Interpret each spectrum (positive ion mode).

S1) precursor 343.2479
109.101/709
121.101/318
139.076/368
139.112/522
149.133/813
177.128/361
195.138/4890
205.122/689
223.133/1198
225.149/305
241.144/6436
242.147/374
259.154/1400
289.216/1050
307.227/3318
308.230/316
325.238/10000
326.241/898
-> C19H35O5+; most likely C19H34O5 as [M+H]+. No structure assigned. RT 5.0 min.
Assigned peaks: 109.101: C8H13+; 139.112: C9H15O+; 149.133: C11H17+ (C8H18O5 lost); 195.138: C12H19O2+ (C7H16O3 lost); 241.144: C13H21O4+ (C6H14O lost); 259.154: C13H23O5+ (C6H12 lost); 289.216: C19H29O2+ (3 H2O lost); 307.227: C19H31O3+ (2 H2O lost); 325.238: C19H33O4+ (H2O lost)

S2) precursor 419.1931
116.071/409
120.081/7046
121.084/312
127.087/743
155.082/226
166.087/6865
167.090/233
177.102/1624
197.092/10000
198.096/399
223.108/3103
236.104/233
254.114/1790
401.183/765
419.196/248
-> C20H27N4O6+; most likely C20H26N4O6 as [M+H]+. No structure assigned. RT 3.0 min.
Assigned peaks: 116.071: C5H10NO2+; 120.081: C8H10N+; 127.087: C6H11N2O+; 166.087: C9H12NO2+; 177.102: C10H13N2O+; 197.092: C9H13N2O3+; 223.108: C11H15N2O3+ (C9H12N2O3 lost); 254.114: C11H16N3O4+ (C9H11NO2 lost); 401.183: C20H25N4O5+ (H2O lost); 419.196: C20H27N4O6+ precursor

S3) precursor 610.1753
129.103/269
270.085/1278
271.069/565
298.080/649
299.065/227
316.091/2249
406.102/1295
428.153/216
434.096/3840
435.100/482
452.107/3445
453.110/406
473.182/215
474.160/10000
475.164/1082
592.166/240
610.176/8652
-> Ion formula C26H29N5NaO11+; adduct and structure open. This ion alone may not settle the call. RT 2.9 min.
Assigned peaks: 270.085: C12H13N3NaO3+; 271.069: C12H12N2NaO4+; 298.080: C13H13N3NaO4+; 316.091: C13H15N3NaO5+; 610.176: C26H29N5NaO11+ precursor

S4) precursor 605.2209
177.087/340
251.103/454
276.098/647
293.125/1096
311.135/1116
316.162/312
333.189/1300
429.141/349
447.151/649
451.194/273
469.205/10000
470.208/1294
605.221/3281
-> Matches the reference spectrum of Mirubactin. Formula C26H32N6O11, ion [M+H]+, structure N=C(N)NCCCC(NC(=O)c1cccc(O)c1O)C(=O)NC(CCCN(C=O)OC(=O)c1cccc(O)c1O)C(=O)O. Stereochemistry is not determined. (Organic acids and derivatives > Carboxylic acids and derivatives). RT 3.4 min.
Assigned peaks: 276.098: C13H14N3O4+; 293.125: C13H17N4O4+ from *C(=O)C(CCCNC(=N)N)NC(=O)c1cccc(O)c1O; 333.189: C12H25N6O5+; 447.151: C20H23N4O8+ (C6H10N2O3 lost); 605.221: C26H33N6O11+ precursor

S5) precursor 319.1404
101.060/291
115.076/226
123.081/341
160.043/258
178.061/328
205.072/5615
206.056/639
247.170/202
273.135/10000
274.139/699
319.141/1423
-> C15H19N4O4+; most likely C15H18N4O4 as [M+H]+. No structure assigned. Class: Carboxylic acids and derivatives. RT 4.0 min.
Assigned peaks: 205.072: C9H9N4O2+ (C6H10O2 lost); 206.056: C9H8N3O3+ (C6H11NO lost); 273.135: C14H17N4O2+ (CH2O2 lost); 319.141: C15H19N4O4+ precursor
Chance of each structure for C15H18N4O4 [M+H]+: CCC(C)C(NC(=O)c1ccc2nc(C)[nH]c(=O)c2n1)C(=O)O (in silico), p=15%; not listed, p=85%

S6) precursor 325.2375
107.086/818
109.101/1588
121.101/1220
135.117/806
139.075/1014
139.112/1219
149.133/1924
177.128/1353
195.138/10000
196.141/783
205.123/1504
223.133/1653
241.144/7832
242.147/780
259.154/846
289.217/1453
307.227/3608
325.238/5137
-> Ion formula C19H33O4+; adduct and structure open. RT 4.3 min.
Assigned peaks: 107.086: C8H11+; 109.101: C8H13+; 121.101: C9H13+; 135.117: C10H15+ (C9H18O4 lost); 139.075: C8H11O2+ (C11H22O2 lost); 139.112: C9H15O+ (C10H18O3 lost); 149.133: C11H17+ (C8H16O4 lost); 177.128: C12H17O+ (C7H16O3 lost); 195.138: C12H19O2+ (C7H14O2 lost); 223.133: C13H19O3+ (C6H14O lost); 241.144: C13H21O4+ (C6H12 lost); 289.217: C19H29O2+ (2 H2O lost); 307.227: C19H31O3+ (H2O lost); 325.238: C19H33O4+ precursor

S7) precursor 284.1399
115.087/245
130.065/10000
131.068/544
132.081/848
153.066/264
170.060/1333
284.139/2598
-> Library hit: cyclo(L-Trp-L-Pro); C16H17N3O2; [M+H]+; O=C1NC(Cc2c[nH]c3ccccc23)C(=O)N2CCCC12. A positional isomer or stereoisomer could give the same spectrum. Belongs to Organic acids and derivatives / Carboxylic acids and derivatives. RT 3.0 min.
Assigned peaks: 115.087: C5H11N2O+ (C11H7NO lost); 130.065: C9H8N+ indolylmethyl (quinolinium); 132.081: C9H10N+ from *Cc1c[nH]c2ccccc12; 153.066: C7H9N2O2+ from *C1NC(=O)C2CCCN2C1=O; 170.060: C11H8NO+ (C5H10N2O lost); 284.139: C16H18N3O2+ precursor

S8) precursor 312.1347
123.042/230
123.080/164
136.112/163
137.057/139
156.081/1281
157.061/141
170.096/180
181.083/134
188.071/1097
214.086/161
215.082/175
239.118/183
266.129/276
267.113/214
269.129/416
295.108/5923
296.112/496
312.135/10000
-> C17H18N3O3+; most likely C17H17N3O3 as [M+H]+. No structure assigned. RT 4.1 min.
Assigned peaks: 156.081: C11H10N+ (C6H8N2O3 lost); 188.071: C11H10NO2+ (C6H8N2O lost); 266.129: C16H16N3O+ (CH2O2 lost); 269.129: C16H17N2O2+ (HNCO lost); 295.108: C17H15N2O3+ (NH3 lost); 312.135: C17H18N3O3+ precursor

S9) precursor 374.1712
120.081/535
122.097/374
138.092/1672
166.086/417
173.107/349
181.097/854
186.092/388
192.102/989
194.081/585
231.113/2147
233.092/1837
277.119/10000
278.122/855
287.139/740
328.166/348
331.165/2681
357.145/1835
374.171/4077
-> C19H24N3O5+; most likely C19H23N3O5 as [M+H]+. No structure assigned. RT 3.6 min.
Assigned peaks: 120.081: C8H10N+; 138.092: C8H12NO+; 166.086: C9H12NO2+; 181.097: C9H13N2O2+ (C10H11NO3 lost); 192.102: C11H14NO2+ (C8H10N2O3 lost); 194.081: C10H12NO3+ (C9H12N2O2 lost); 231.113: C13H15N2O2+ (C6H9NO3 lost); 233.092: C12H13N2O3+ (C7H11NO2 lost); 277.119: C14H17N2O4+ (C5H7NO lost); 287.139: C16H19N2O3+ (C3H5NO2 lost); 331.165: C18H23N2O4+ (HNCO lost); 357.145: C19H21N2O5+ (NH3 lost); 374.171: C19H24N3O5+ precursor

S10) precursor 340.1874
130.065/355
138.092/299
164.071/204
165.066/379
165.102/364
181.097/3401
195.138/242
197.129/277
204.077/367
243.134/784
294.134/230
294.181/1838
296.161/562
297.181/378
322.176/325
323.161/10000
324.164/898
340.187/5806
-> C16H26N3O5+; most likely C16H25N3O5 as [M+H]+. No structure assigned. RT 3.6 min.
Assigned peaks: 181.097: C9H13N2O2+ (C7H13NO3 lost); 243.134: C11H19N2O4+ (C5H7NO lost); 294.181: C15H24N3O3+ (CH2O2 lost); 296.161: C14H22N3O4+ (C2H4O lost); 323.161: C16H23N2O5+ (NH3 lost); 340.187: C16H26N3O5+ precursor

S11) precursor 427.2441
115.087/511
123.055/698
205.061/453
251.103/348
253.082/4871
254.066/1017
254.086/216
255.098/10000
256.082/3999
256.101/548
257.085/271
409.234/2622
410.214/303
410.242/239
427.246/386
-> C21H35N2O7+ fits the precursor and fragments; [M+H]+ of C21H34N2O7. Structure not assigned. RT 4.5 min.
Assigned peaks: 115.087: C5H11N2O+; 123.055: C6H7N2O+; 205.061: C10H9N2O3+; 253.082: C11H13N2O5+ (C10H22O2 lost); 254.066: C11H12NO6+ (C10H23NO lost); 255.098: C11H15N2O5+ (C10H20O2 lost); 256.082: C11H14NO6+ (C10H21NO lost); 409.234: C21H33N2O6+ (H2O lost); 427.246: C21H35N2O7+ precursor

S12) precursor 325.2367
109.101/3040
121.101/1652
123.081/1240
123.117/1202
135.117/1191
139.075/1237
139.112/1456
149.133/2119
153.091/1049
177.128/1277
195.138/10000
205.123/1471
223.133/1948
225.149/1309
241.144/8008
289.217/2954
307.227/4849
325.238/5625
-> Ion formula C19H33O4+; adduct and structure open. RT 5.0 min.
Assigned peaks: 109.101: C8H13+; 121.101: C9H13+; 123.081: C8H11O+; 123.117: C9H15+; 135.117: C10H15+ (C9H18O4 lost); 139.075: C8H11O2+ (C11H22O2 lost); 139.112: C9H15O+ (C10H18O3 lost); 149.133: C11H17+ (C8H16O4 lost); 153.091: C9H13O2+ (C10H20O2 lost); 177.128: C12H17O+ (C7H16O3 lost); 195.138: C12H19O2+ (C7H14O2 lost); 223.133: C13H19O3+ (C6H14O lost); 225.149: C13H21O3+ (C6H12O lost); 241.144: C13H21O4+ (C6H12 lost); 289.217: C19H29O2+ (2 H2O lost); 307.227: C19H31O3+ (H2O lost); 325.238: C19H33O4+ precursor

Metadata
Sample origin: Streptomyces sp.
MS platform: Q Exactive
Study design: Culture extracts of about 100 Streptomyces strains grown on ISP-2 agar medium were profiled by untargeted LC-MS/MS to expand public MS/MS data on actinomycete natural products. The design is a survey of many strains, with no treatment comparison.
Medium: ISP-2 agar
Time: 14 days
Extract: methanol
Method: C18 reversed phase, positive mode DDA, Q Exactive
Material: culture extract
Study: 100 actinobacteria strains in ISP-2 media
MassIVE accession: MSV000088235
